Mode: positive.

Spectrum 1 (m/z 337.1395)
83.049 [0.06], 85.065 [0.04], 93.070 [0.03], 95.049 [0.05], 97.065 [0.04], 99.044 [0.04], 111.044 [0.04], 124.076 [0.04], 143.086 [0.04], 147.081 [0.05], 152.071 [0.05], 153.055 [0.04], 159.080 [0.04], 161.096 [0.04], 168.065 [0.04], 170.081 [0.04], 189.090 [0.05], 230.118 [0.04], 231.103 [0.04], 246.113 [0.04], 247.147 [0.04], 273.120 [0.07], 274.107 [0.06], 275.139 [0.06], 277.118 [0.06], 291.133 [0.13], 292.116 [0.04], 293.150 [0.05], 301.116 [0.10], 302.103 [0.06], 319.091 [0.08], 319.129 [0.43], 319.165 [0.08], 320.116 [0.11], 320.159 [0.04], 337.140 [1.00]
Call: Ion C16H21N2O6+, likely [M+H]+ of C16H20N2O6; structure open. RT 2.5 min.
Assigned peaks: 83.049 C5H7O+ | 85.065 C5H9O+ | 93.070 C7H9+ | 95.049 C6H7O+ | 97.065 C6H9O+ | 99.044 C5H7O2+ | 111.044 C6H7O2+ | 124.076 C7H10NO+ | 143.086 C11H11+ | 147.081 C10H11O+ | 152.071 C8H10NO2+ | 153.055 C8H9O3+ | 159.080 C11H11O+ | 161.096 C11H13O+ | 168.065 C8H10NO3+ | 170.081 C8H12NO3+ | 189.090 C12H13O2+ | 230.118 C14H16NO2+ | 246.113 C14H16NO3+ (loss of C2H5NO3) | 273.120 C12H19NO6+• | 274.107 C15H16NO4+ (loss of CH5NO2) | 275.139 C15H19N2O3+ (loss of CH2O3) | 277.118 C14H17N2O4+ (loss of C2H4O2) | 291.133 C15H19N2O4+ (loss of CH2O2) | 293.150 C15H21N2O4+ (loss of CO2) | 302.103 C16H16NO5+ (loss of H2O + NH3) | 319.129 C16H19N2O5+ (loss of H2O) | 337.140 C16H21N2O6+ (precursor)

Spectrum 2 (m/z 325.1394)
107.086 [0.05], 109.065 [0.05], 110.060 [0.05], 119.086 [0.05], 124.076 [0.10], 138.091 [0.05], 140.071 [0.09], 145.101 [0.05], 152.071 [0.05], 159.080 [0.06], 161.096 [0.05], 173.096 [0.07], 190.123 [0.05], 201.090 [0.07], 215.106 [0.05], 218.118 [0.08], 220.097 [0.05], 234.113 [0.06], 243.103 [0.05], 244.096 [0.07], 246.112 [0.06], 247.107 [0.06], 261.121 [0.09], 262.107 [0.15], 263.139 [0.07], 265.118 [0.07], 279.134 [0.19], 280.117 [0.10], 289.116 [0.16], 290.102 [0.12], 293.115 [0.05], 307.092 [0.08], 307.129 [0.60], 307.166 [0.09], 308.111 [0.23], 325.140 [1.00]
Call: The ion is C15H21N2O6+. RT 2.6 min.
Assigned peaks: 107.086 C8H11+ | 109.065 C7H9O+ | 110.060 C6H8NO+ | 119.086 C9H11+ | 124.076 C7H10NO+ | 138.091 C8H12NO+ | 140.071 C7H10NO2+ | 145.101 C11H13+ | 152.071 C8H10NO2+ | 159.080 C11H11O+ | 161.096 C11H13O+ | 173.096 C12H13O+ | 190.123 C12H16NO+ | 201.090 C13H13O2+ | 215.106 C14H15O2+ | 218.118 C13H16NO2+ | 220.097 C12H14NO3+ | 234.113 C13H16NO3+ (loss of C2H5NO3) | 244.096 C14H14NO3+ (loss of CH7NO3) | 246.112 C14H16NO3+ (loss of CH5NO3) | 262.107 C14H16NO4+ (loss of CH5NO2) | 263.139 C14H19N2O3+ (loss of CH2O3) | 265.118 C13H17N2O4+ (loss of C2H4O2) | 279.134 C14H19N2O4+ (loss of CH2O2) | 280.117 C14H18NO5+ (loss of CH3NO) | 290.102 C15H16NO5+ (loss of H2O + NH3) | 307.129 C15H19N2O5+ (loss of H2O) | 325.140 C15H21N2O6+ (precursor)

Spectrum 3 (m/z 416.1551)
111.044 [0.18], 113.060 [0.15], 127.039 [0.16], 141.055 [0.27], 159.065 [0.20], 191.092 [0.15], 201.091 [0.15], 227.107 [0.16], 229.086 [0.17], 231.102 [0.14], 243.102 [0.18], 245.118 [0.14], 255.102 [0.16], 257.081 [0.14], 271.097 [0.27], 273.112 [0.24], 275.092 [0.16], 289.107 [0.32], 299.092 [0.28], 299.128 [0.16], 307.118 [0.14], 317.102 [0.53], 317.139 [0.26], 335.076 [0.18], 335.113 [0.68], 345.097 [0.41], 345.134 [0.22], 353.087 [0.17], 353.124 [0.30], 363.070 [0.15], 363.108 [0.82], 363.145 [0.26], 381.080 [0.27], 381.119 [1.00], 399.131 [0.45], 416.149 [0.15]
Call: Ion C18H26NO10+, likely [M+NH4]+ of C18H22O10; structure open. RT 2.6 min.
Assigned peaks: 111.044 C6H7O2+ | 113.060 C6H9O2+ | 127.039 C6H7O3+ | 141.055 C7H9O3+ | 159.065 C7H11O4+ | 191.092 C8H15O5+ | 201.091 C13H13O2+ | 227.107 C15H15O2+ | 231.102 C14H15O3+ | 243.102 C15H15O3+ | 245.118 C15H17O3+ | 255.102 C16H15O3+ | 257.081 C15H13O4+ | 271.097 C16H15O4+ | 273.112 C16H17O4+ | 275.092 C15H15O5+ | 289.107 C16H17O5+ | 299.092 C17H15O5+ | 307.118 C16H19O6+ | 317.102 C17H17O6+ (loss of CH9NO4) | 335.076 C16H15O8+ (loss of C2H11NO2) | 335.113 C17H19O7+ (loss of CH7NO3) | 345.097 C18H17O7+ (loss of H9NO3) | 353.087 C16H17O9+ (loss of C2H9NO) | 353.124 C17H21O8+ (loss of CH5NO2) | 363.108 C18H19O8+ (loss of 2 H2O + NH3) | 381.119 C18H21O9+ (loss of H2O + NH3)

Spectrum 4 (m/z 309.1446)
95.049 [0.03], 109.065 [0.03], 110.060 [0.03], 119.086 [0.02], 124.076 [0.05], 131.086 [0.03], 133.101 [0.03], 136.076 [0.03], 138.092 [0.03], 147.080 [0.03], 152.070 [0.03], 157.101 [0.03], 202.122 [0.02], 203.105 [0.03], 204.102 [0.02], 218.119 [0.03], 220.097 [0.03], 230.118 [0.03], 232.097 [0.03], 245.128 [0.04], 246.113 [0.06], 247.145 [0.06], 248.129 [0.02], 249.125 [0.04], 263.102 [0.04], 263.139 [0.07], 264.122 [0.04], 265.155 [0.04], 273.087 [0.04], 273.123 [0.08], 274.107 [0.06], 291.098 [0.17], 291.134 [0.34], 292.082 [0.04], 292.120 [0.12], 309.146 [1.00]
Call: The ion is C15H21N2O5+. RT 2.6 min.
Assigned peaks: 95.049 C6H7O+ | 109.065 C7H9O+ | 110.060 C6H8NO+ | 119.086 C9H11+ | 124.076 C7H10NO+ | 131.086 C10H11+ | 133.101 C10H13+ | 136.076 C8H10NO+ | 138.092 C8H12NO+ | 147.080 C10H11O+ | 152.070 C8H10NO2+ | 157.101 C12H13+ | 202.122 C13H16NO+ | 204.102 C12H14NO2+ | 218.119 C13H16NO2+ (loss of C2H5NO3) | 220.097 C12H14NO3+ (loss of C3H7NO2) | 230.118 C14H16NO2+ (loss of CH5NO3) | 232.097 C13H14NO3+ (loss of C2H7NO2) | 245.128 C14H17N2O2+ (loss of CH2O2 + H2O) | 246.113 C14H16NO3+ (loss of CH5NO2) | 247.145 C14H19N2O2+ (loss of CH2O3) | 248.129 C14H18NO3+ (loss of CH3NO2) | 263.139 C14H19N2O3+ (loss of CH2O2) | 264.122 C14H18NO4+ (loss of CH3NO) | 265.155 C14H21N2O3+ (loss of CO2) | 273.123 C15H17N2O3+ (loss of 2 H2O) | 274.107 C15H16NO4+ (loss of H2O + NH3) | 291.134 C15H19N2O4+ (loss of H2O) | 309.146 C15H21N2O5+ (precursor)

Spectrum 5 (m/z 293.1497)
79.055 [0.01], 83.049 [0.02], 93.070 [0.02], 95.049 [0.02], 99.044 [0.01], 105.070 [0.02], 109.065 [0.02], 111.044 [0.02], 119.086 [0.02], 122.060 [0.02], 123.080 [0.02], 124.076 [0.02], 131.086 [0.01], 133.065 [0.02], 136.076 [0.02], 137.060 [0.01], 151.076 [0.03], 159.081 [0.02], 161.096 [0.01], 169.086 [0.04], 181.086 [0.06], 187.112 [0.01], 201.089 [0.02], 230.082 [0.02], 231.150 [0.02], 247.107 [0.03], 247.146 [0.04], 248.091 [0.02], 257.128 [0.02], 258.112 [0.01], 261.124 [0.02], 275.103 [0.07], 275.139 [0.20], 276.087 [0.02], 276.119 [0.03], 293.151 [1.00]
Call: The ion is C15H21N2O4+. RT 2.6 min.
Assigned peaks: 79.055 C6H7+ | 83.049 C5H7O+ | 93.070 C7H9+ | 95.049 C6H7O+ | 99.044 C5H7O2+ | 105.070 C8H9+ | 109.065 C7H9O+ | 111.044 C6H7O2+ | 119.086 C9H11+ | 122.060 C7H8NO+ | 123.080 C8H11O+ | 124.076 C7H10NO+ | 131.086 C10H11+ | 133.065 C9H9O+ | 136.076 C8H10NO+ | 137.060 C8H9O2+ | 151.076 C9H11O2+ | 159.081 C11H11O+ | 161.096 C11H13O+ | 169.086 C9H13O3+ | 181.086 C10H13O3+ | 187.112 C13H15O+ | 230.082 C13H12NO3+ (loss of C2H9NO) | 231.150 C14H19N2O+ (loss of CH2O3) | 257.128 C15H17N2O2+ (loss of 2 H2O) | 258.112 C15H16NO3+ (loss of H2O + NH3) | 261.124 C14H17N2O3+ (loss of CH4O) | 275.139 C15H19N2O3+ (loss of H2O) | 293.151 C15H21N2O4+ (precursor)

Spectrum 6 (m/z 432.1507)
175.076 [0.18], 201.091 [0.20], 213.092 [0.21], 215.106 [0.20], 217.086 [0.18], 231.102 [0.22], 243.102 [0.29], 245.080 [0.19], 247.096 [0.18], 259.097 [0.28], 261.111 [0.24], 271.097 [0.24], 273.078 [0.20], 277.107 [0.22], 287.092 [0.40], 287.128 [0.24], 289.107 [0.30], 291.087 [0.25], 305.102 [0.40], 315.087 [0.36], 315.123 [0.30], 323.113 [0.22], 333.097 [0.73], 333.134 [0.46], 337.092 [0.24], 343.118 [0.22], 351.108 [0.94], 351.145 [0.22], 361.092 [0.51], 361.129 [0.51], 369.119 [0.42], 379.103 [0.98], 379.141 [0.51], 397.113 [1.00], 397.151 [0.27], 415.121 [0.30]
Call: Ion C18H26NO11+, likely [M+NH4]+ of C18H22O11; structure open. RT 2.6 min.
Assigned peaks: 175.076 C11H11O2+ | 201.091 C13H13O2+ | 213.092 C14H13O2+ | 215.106 C14H15O2+ | 217.086 C13H13O3+ | 231.102 C14H15O3+ | 243.102 C15H15O3+ | 247.096 C14H15O4+ | 259.097 C15H15O4+ | 271.097 C16H15O4+ | 277.107 C15H17O5+ | 287.092 C16H15O5+ | 287.128 C17H19O4+ | 289.107 C16H17O5+ | 291.087 C15H15O6+ | 305.102 C16H17O6+ | 315.087 C17H15O6+ | 323.113 C16H19O7+ | 333.097 C17H17O7+ (loss of CH9NO4) | 337.092 C16H17O8+ (loss of C2H9NO3) | 351.108 C17H19O8+ (loss of CH7NO3) | 361.092 C18H17O8+ (loss of H9NO3) | 369.119 C17H21O9+ (loss of CH5NO2) | 379.103 C18H19O9+ (loss of 2 H2O + NH3) | 397.113 C18H21O10+ (loss of H2O + NH3)

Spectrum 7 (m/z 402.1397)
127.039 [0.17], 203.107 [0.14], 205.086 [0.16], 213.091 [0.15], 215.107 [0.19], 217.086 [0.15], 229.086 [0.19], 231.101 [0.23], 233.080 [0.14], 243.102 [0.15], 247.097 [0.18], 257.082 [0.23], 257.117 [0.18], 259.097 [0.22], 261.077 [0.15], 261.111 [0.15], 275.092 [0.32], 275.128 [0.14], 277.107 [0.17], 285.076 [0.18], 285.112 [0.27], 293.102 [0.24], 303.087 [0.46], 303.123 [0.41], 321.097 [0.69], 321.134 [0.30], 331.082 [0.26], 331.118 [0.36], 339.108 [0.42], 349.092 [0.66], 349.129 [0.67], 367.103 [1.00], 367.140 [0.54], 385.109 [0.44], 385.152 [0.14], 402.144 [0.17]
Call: Ion C17H24NO10+, likely [M+NH4]+ of C17H20O10; structure open. RT 2.6 min.
Assigned peaks: 127.039 C6H7O3+ | 203.107 C13H15O2+ | 205.086 C12H13O3+ | 213.091 C14H13O2+ | 215.107 C14H15O2+ | 217.086 C13H13O3+ | 229.086 C14H13O3+ | 231.101 C14H15O3+ | 233.080 C13H13O4+ | 243.102 C15H15O3+ | 247.097 C14H15O4+ | 257.082 C15H13O4+ | 257.117 C16H17O3+ | 259.097 C15H15O4+ | 261.077 C14H13O5+ | 275.092 C15H15O5+ | 275.128 C16H19O4+ | 277.107 C15H17O5+ | 285.076 C16H13O5+ | 293.102 C15H17O6+ | 303.087 C16H15O6+ (loss of CH9NO4) | 321.097 C16H17O7+ (loss of CH7NO3) | 331.082 C17H15O7+ (loss of H9NO3) | 339.108 C16H19O8+ (loss of CH5NO2) | 349.092 C17H17O8+ (loss of 2 H2O + NH3) | 367.103 C17H19O9+ (loss of H2O + NH3) | 402.144 C17H24NO10+ (precursor)

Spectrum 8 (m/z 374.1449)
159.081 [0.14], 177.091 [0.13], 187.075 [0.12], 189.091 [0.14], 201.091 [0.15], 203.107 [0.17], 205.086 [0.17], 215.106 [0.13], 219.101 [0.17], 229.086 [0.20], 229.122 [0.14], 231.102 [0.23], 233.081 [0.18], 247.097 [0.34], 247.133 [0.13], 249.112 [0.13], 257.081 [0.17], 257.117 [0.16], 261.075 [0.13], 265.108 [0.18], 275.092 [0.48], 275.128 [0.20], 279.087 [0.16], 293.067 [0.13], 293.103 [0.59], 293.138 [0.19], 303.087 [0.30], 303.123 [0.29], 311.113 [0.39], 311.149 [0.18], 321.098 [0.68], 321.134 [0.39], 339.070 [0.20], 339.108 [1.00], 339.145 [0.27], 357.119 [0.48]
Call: Ion C16H24NO9+, likely [M+NH4]+ of C16H20O9; structure open. RT 2.6 min.
Assigned peaks: 159.081 C11H11O+ | 177.091 C11H13O2+ | 187.075 C12H11O2+ | 189.091 C12H13O2+ | 201.091 C13H13O2+ | 203.107 C13H15O2+ | 205.086 C12H13O3+ | 215.106 C14H15O2+ | 219.101 C13H15O3+ | 229.086 C14H13O3+ | 229.122 C15H17O2+ | 231.102 C14H15O3+ | 233.081 C13H13O4+ | 247.097 C14H15O4+ | 247.133 C15H19O3+ | 249.112 C14H17O4+ | 257.081 C15H13O4+ | 261.075 C14H13O5+ | 265.108 C14H17O5+ | 275.092 C15H15O5+ (loss of CH9NO4) | 279.087 C14H15O6+ (loss of C2H9NO3) | 293.067 C14H13O7+ (loss of C2H11NO2) | 293.103 C15H17O6+ (loss of CH7NO3) | 303.087 C16H15O6+ (loss of H9NO3) | 311.113 C15H19O7+ (loss of CH5NO2) | 321.098 C16H17O7+ (loss of 2 H2O + NH3) | 339.108 C16H19O8+ (loss of H2O + NH3) | 357.119 C16H21O9+ (loss of NH3)

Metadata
Source given for the study: environmental samples
Instrument: Q Exactive
Study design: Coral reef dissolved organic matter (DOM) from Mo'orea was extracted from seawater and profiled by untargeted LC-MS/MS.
Material: seawater DOM (PPL extract)
Method: Q Exactive LC-MS/MS, PPL extract
Setting: coral reef, Mo'orea
Title: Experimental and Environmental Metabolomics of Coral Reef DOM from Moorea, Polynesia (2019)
